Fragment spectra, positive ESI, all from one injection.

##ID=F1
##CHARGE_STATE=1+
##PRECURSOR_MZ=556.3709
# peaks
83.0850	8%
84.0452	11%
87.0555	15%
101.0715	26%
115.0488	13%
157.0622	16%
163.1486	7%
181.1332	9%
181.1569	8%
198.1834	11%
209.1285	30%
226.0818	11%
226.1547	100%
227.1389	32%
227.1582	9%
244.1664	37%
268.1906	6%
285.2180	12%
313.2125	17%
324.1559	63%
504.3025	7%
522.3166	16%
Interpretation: C27H50N5O7+; most likely C27H49N5O7 as [M+H]+. No structure assigned. Likely class: Carboxylic acids and derivatives. Confidence 0.92. tR 2.6 min.
Ranked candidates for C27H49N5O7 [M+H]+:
CCCCCCCCCC(O)CC(=O)NC(CC(N)=O)C(=O)NC(CCC(N)=O)C(=O)NC(C=O)CC(C)C: 0.46
CC(C)CC(C=O)NC(=O)C(CCC(N)=O)NC(=O)C(CC(N)=O)NC(=O)CCCCCCCCCCCO: 0.07
CCCCCCCCCCC(O)C(=O)NC(CC(N)=O)C(=O)NC(CCC(N)=O)C(=O)NC(C=O)CC(C)C: 0.05
something else: 0.42
Peak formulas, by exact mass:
324.1559 C15H22N3O5+
313.2125 C16H29N2O4+
268.1906 C15H26NO3+
227.1389 C11H19N2O3+
226.1547 C11H20N3O2+
226.0818 C9H12N3O4+
209.1285 C11H17N2O2+
181.1332 C10H17N2O+
163.1486 C12H19+
115.0488 C4H7N2O2+
101.0715 C4H9N2O+
87.0555 C3H7N2O+
84.0452 C4H6NO+
83.0850 C6H11+

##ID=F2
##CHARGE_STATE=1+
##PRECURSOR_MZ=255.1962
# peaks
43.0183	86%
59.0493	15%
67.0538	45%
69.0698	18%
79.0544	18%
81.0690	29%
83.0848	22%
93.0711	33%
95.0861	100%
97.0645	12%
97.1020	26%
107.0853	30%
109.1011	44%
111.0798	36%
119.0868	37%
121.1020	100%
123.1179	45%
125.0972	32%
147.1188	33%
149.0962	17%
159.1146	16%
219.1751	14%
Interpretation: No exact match. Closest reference: FA 18:2;O ([M+H]+ 297.2424), shifted by -42.0470 (-C3H6). 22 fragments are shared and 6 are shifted. So [M+H]+ of C15H26O3. The formula is firmer than the structure. tR 2.6 min.
Peak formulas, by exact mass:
219.1751 C15H23O+ loss of 2 H2O
159.1146 C12H15+ loss of C3H12O3
125.0972 C8H13O+
123.1179 C9H15+
121.1020 C9H13+
119.0868 C9H11+
111.0798 C7H11O+
109.1011 C8H13+
107.0853 C8H11+
97.1020 C7H13+
97.0645 C6H9O+
95.0861 C7H11+
93.0711 C7H9+
83.0848 C6H11+
81.0690 C6H9+
79.0544 C6H7+
69.0698 C5H9+
67.0538 C5H7+
43.0183 C2H3O+

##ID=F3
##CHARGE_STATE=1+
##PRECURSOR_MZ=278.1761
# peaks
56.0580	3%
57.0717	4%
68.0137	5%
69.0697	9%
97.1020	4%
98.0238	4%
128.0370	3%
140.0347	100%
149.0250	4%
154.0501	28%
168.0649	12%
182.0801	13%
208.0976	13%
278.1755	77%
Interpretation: Formula C16H23NO3, ion [M+H]+. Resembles 2-hydroxy-6,6a,8,10-tetramethyl-6,7,8,9,10,10a-hexahydroisochromeno[4,3-c]pyridin-1-one (n1(O)ccc2c(c1=O)C1C(C)CC(C)CC1(C)C(C)O2) but not peak for peak; possibly an isomer. Class: Organoheterocyclic compounds > Benzopyrans. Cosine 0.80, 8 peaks. tR 2.6 min.
Peak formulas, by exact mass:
278.1755 precursor
208.0976 C11H14NO3+ loss of C5H10
182.0801 C9H12NO3+ loss of C7H12
168.0649 C8H10NO3+
154.0501 C7H8NO3+
140.0347 C6H6NO3+

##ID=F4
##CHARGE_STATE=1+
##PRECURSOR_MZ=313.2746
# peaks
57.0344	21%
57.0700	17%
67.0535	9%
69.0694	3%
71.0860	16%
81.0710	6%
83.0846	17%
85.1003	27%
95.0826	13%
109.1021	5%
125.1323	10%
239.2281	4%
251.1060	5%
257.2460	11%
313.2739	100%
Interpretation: Ion formula C19H37O3+; adduct and structure open. Likely class: Glycerolipids. Confidence 1.00. tR 2.6 min.
Peak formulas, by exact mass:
313.2739 precursor
257.2460 C16H33O2+ loss of C3H4O
125.1323 C9H17+
109.1021 C8H13+
85.1003 C6H13+
83.0846 C6H11+
81.0710 C6H9+
71.0860 C5H11+
69.0694 C5H9+
67.0535 C5H7+
57.0700 C4H9+
57.0344 C3H5O+

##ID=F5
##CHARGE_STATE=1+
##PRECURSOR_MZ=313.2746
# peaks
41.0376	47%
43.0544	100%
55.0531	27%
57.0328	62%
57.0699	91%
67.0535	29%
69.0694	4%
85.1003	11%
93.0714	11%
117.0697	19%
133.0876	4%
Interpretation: Ion formula C19H37O3+; adduct and structure open. Confidence 0.99. tR 2.6 min.
Peak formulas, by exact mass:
117.0697 C9H9+
93.0714 C7H9+
85.1003 C6H13+
69.0694 C5H9+
67.0535 C5H7+
57.0699 C4H9+
57.0328 C3H5O+
55.0531 C4H7+
43.0544 C3H7+
41.0376 C3H5+

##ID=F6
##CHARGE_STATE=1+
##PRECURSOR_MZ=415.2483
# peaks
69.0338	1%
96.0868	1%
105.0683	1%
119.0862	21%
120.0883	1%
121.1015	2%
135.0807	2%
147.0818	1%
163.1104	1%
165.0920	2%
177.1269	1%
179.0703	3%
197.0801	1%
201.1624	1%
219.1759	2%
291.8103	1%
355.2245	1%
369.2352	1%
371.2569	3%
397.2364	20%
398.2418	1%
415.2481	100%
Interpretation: Ion formula C25H35O5+; adduct and structure open. Confidence 0.97. tR 2.6 min.
Peak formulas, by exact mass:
415.2481 precursor
397.2364 C25H33O4+ loss of H2O
371.2569 C24H35O3+ loss of CO2
355.2245 C23H31O3+ loss of C2H4O2
219.1759 C15H23O+
201.1624 C15H21+
179.0703 C10H11O3+
177.1269 C12H17O+
165.0920 C10H13O2+
163.1104 C11H15O+
147.0818 C10H11O+
135.0807 C9H11O+
121.1015 C9H13+
119.0862 C9H11+
105.0683 C8H9+
69.0338 C4H5O+

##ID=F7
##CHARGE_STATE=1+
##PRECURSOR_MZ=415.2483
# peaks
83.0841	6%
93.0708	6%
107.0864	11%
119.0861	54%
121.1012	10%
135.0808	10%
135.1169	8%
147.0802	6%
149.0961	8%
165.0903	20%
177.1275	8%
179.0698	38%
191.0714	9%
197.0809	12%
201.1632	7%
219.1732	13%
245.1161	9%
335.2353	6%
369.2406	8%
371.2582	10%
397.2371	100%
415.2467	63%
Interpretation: Ion formula C25H35O5+; adduct and structure open. Confidence 0.97. tR 2.6 min.
Peak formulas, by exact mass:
415.2467 precursor
397.2371 C25H33O4+ loss of H2O
371.2582 C24H35O3+ loss of CO2
369.2406 C24H33O3+ loss of CH2O2
335.2353 C24H31O+ loss of CH4O4
245.1161 C15H17O3+
219.1732 C15H23O+
201.1632 C15H21+
197.0809 C10H13O4+
191.0714 C11H11O3+
179.0698 C10H11O3+
177.1275 C12H17O+
165.0903 C10H13O2+
149.0961 C10H13O+
147.0802 C10H11O+
135.1169 C10H15+
135.0808 C9H11O+
121.1012 C9H13+
119.0861 C9H11+
107.0864 C8H11+
93.0708 C7H9+
83.0841 C6H11+

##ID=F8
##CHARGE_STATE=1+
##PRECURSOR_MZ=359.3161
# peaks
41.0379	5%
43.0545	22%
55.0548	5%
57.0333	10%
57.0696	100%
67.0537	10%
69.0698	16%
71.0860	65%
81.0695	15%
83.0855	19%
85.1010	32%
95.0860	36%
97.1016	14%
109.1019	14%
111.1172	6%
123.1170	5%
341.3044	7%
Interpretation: Lipid MG 18:0 (C21H42O4, [M+H]+), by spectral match. Compound class: monoacylglycerol. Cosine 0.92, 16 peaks. tR 2.6 min.
Peak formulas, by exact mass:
341.3044 C21H41O3+ loss of H2O
123.1170 C9H15+
111.1172 C8H15+
109.1019 C8H13+
97.1016 C7H13+
95.0860 C7H11+
85.1010 C6H13+
83.0855 C6H11+
81.0695 C6H9+
71.0860 C5H11+
69.0698 C5H9+
67.0537 C5H7+
57.0696 C4H9+
57.0333 C3H5O+
55.0548 C4H7+

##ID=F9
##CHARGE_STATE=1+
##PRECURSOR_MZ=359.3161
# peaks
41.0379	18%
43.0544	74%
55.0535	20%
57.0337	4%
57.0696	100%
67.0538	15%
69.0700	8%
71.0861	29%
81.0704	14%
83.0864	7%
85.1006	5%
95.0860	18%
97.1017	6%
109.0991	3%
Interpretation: C21H43O4+; most likely C21H42O4 as [M+H]+. No structure assigned. Likely class: Glycerolipids. Confidence 0.99. tR 2.6 min.
Peak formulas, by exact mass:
97.1017 C7H13+
95.0860 C7H11+
85.1006 C6H13+
83.0864 C6H11+
81.0704 C6H9+
71.0861 C5H11+
69.0700 C5H9+
67.0538 C5H7+
57.0696 C4H9+
55.0535 C4H7+
43.0544 C3H7+
41.0379 C3H5+

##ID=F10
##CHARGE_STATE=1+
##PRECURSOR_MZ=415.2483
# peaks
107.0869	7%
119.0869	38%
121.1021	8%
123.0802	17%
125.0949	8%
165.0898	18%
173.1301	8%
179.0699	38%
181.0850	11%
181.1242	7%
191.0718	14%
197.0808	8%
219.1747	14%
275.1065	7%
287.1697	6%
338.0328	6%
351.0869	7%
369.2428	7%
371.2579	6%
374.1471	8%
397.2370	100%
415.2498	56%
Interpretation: Best ion formula, uncertain: C25H35O5+. Confidence 0.82. tR 2.7 min.
Peak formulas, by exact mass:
415.2498 precursor
397.2370 C25H33O4+ loss of H2O
371.2579 C24H35O3+ loss of CO2
369.2428 C24H33O3+ loss of CH2O2
219.1747 C15H23O+
197.0808 C10H13O4+
191.0718 C11H11O3+
181.0850 C10H13O3+
179.0699 C10H11O3+
173.1301 C13H17+
165.0898 C10H13O2+
125.0949 C8H13O+
123.0802 C8H11O+
121.1021 C9H13+
119.0869 C9H11+
107.0869 C8H11+

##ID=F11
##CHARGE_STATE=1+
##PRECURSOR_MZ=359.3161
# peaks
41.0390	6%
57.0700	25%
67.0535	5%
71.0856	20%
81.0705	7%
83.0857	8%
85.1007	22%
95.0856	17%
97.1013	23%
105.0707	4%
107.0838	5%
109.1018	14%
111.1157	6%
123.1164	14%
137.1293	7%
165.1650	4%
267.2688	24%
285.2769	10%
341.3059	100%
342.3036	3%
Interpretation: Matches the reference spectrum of MG 18:0: C21H42O4, ion [M+H]+. (monoacylglycerol). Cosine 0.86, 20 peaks. tR 2.7 min.
Peak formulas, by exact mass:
341.3059 C21H41O3+ loss of H2O
285.2769 C18H37O2+ loss of C3H6O2
267.2688 C18H35O+ loss of C3H8O3
165.1650 C12H21+
123.1164 C9H15+
111.1157 C8H15+
109.1018 C8H13+
107.0838 C8H11+
97.1013 C7H13+
95.0856 C7H11+
85.1007 C6H13+
83.0857 C6H11+
81.0705 C6H9+
71.0856 C5H11+
67.0535 C5H7+
57.0700 C4H9+

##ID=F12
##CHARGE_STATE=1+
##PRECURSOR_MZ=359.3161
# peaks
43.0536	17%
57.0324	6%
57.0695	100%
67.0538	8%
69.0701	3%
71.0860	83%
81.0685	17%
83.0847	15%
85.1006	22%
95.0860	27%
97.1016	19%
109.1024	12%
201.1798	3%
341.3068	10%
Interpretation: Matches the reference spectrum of MG 18:0: C21H42O4, ion [M+H]+. Branching and the place of the chain on the backbone are not determined. Class: monoacylglycerol. tR 2.7 min.
Peak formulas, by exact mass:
341.3068 C21H41O3+ loss of H2O
109.1024 C8H13+
97.1016 C7H13+
95.0860 C7H11+
85.1006 C6H13+
83.0847 C6H11+
81.0685 C6H9+
71.0860 C5H11+
69.0701 C5H9+
67.0538 C5H7+
57.0695 C4H9+
57.0324 C3H5O+

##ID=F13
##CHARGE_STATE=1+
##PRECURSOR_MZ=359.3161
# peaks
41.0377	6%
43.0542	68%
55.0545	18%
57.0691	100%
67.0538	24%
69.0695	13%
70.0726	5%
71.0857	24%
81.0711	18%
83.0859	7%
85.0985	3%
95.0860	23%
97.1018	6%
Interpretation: C21H43O4+; most likely C21H42O4 as [M+H]+. No structure assigned. Likely class: Glycerolipids. Confidence 0.99. tR 2.7 min.
Peak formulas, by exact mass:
97.1018 C7H13+
95.0860 C7H11+
83.0859 C6H11+
81.0711 C6H9+
71.0857 C5H11+
69.0695 C5H9+
67.0538 C5H7+
57.0691 C4H9+
55.0545 C4H7+
43.0542 C3H7+
41.0377 C3H5+

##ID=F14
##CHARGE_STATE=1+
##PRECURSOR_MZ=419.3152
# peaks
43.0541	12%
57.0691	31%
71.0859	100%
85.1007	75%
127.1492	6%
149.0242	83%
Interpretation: Putatively Bis(3,5,5-trimethylhexyl) phthalate (C26H42O4, [M+H]+): C(C)(C)(C)CC(C)CCOC(=O)c1ccccc1C(=O)OCCC(C)CC(C)(C)C Stereochemistry is not determined. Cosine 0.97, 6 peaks. tR 2.7 min.
Peak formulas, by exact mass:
149.0242 C8H5O3+
127.1492 C9H19+
85.1007 C6H13+
71.0859 C5H11+
57.0691 C4H9+
43.0541 C3H7+

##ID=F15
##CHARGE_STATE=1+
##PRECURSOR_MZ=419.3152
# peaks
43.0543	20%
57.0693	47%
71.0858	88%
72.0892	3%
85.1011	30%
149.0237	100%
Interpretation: [M+H]+, C26H42O4, CC(CCOC(=O)c1ccccc1C(=O)OCCC(C)CC(C)(C)C)CC(C)(C)C, Bis(3,5,5-trimethylhexyl) phthalate [level 2] The isomer Maxacalcitol (C=C1C(=CC=C2CCCC3(C)C2CCC3C(C)OCCC(C)(C)O)CC(O)CC1O) fits about as well. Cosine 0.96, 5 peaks. tR 2.7 min.
Peak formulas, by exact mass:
149.0237 C8H5O3+
85.1011 C6H13+
71.0858 C5H11+
57.0693 C4H9+
43.0543 C3H7+

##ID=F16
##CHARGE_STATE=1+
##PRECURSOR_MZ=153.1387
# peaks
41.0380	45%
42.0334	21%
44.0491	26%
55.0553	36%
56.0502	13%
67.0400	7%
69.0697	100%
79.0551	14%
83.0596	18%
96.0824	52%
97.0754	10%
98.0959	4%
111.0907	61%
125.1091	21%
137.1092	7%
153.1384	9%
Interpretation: Tentative: 1,8-Diazabicyclo[5.4.0]undec-7-ene (C9H16N2, [M+H]+), C1CCC2=NCCCN2CC1, or a close isomer. Compound class: Organoheterocyclic compounds / Azepanes. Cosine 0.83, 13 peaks. tR 3.1 min.
Peak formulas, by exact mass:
153.1384 precursor
111.0907 C6H11N2+ loss of C3H6
97.0754 C5H9N2+ loss of C4H8
96.0824 C6H10N+ loss of C3H7N
83.0596 C4H7N2+ loss of C5H10
79.0551 C6H7+ loss of C3H10N2
69.0697 C5H9+ loss of C4H8N2
56.0502 C3H6N+ loss of C6H11N
55.0553 C4H7+ loss of C5H10N2
44.0491 C2H6N+
42.0334 C2H4N+
41.0380 C3H5+

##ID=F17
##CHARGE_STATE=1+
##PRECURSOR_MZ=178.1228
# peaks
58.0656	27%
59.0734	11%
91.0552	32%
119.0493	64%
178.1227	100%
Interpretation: Ion formula C11H16NO+; adduct and structure open. Likely class: Benzene and substituted derivatives. Confidence 1.00. tR 3.1 min.
Ranked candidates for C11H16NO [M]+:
(3-formylphenyl)methyl-trimethylazanium, C[N+](C)(C)Cc1cccc(C=O)c1: 0.34
(2-formylphenyl)methyl-trimethylazanium, C[N+](C)(C)Cc1ccccc1C=O: 0.27
trimethyl(phenacyl)azanium, C[N+](C)(C)CC(=O)c1ccccc1: 0.16
(4-formylphenyl)methyl-trimethylazanium, C[N+](C)(C)Cc1ccc(C=O)cc1: 0.04
something else: 0.19
Peak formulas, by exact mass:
178.1227 precursor
119.0493 C8H7O+ loss of C3H9N
91.0552 C7H7+ loss of C4H9NO
58.0656 C3H8N+

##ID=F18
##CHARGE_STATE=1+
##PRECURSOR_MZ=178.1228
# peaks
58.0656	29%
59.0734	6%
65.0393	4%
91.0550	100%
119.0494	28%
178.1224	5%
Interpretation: C11H16NO+; most likely C11H15NO as [M+H]+. No structure assigned. Confidence 0.94. tR 3.1 min.
Peak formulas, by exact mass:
178.1224 precursor
119.0494 C8H7O+ loss of C3H9N
91.0550 C7H7+ loss of C4H9NO
58.0656 C3H8N+

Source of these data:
Source: Penicillium chermesinum
Mass spectrometer: 6545 Q-TOF LC/MS
Preparation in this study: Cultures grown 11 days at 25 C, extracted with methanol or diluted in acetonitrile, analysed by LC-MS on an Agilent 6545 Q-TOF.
Sample: genotype: wild type; time: 11 days; strain: DTO 375-B7; medium: CY90; extract: diluted in acetonitrile
Project: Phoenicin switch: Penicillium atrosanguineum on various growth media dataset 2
